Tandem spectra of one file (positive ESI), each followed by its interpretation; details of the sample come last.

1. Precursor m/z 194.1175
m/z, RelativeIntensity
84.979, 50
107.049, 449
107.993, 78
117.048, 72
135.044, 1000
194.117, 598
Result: Fragment formulas: 135.044 C8H7O2+, 107.049 C7H7O+. Ion formula C11H16NO2+; adduct and structure open. (p = 0.99). Retention time: 8.8 min.

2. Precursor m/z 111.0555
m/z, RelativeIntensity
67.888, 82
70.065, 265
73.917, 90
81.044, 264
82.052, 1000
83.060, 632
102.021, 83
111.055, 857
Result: Fragments: 83.060 C4H7N2+, 81.044 C4H5N2+. C5H7N2O+; most likely C5H6N2O as [M+H]+. No structure assigned. (p = 0.97). Retention time: 8.8 min.
Possible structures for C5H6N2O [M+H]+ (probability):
  Imidazole-4-acetaldehyde, O=CCc1c[nH]cn1 (0.48)
  not listed (0.52)

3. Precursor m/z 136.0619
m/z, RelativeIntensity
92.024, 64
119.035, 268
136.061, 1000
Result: Peaks explained: 119.035 C5H3N4+, 92.024 C4H2N3+. Ion formula C5H6N5+; adduct and structure open. (p = 1.00). Retention time: 8.8 min.

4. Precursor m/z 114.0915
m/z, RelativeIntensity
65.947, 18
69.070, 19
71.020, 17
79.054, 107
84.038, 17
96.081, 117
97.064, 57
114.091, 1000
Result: Fragment formulas: 97.064 C6H9O+, 96.081 C6H10N+, 79.054 C6H7+. Ion formula C6H12NO+; adduct and structure open. (p = 1.00). Retention time: 8.9 min.

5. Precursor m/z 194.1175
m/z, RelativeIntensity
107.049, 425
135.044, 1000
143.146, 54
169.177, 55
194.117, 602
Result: Fragments: 135.044 C8H7O2+, 107.049 C7H7O+. Ion formula C11H16NO2+; adduct and structure open. (p = 0.99). Retention time: 8.9 min.

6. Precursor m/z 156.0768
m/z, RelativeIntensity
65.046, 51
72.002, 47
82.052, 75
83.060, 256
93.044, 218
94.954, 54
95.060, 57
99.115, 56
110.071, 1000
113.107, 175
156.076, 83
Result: The precursor loses CH2O2 (formic acid (or H2O + CO)) to 110.071. Marker ions: 110.071 histidine immonium. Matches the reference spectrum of histidine. Formula C6H9N3O2, ion [M+H]+, structure NC(Cc1cnc[nH]1)C(=O)O. Retention time: 9.0 min.

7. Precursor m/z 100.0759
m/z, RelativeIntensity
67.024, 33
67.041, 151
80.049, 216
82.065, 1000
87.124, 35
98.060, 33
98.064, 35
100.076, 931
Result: Ion formula C5H10NO+; adduct and structure open. (p = 1.00). Retention time: 9.0 min.

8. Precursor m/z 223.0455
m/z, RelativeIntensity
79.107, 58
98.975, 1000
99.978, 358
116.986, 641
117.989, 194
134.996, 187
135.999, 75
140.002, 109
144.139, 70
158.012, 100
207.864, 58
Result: Unknown. Retention time: 9.0 min.

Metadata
Acquired on: Thermo Fusion
This injection: method: positive ion mode; material: metabolite standards; run type: standard
Dataset: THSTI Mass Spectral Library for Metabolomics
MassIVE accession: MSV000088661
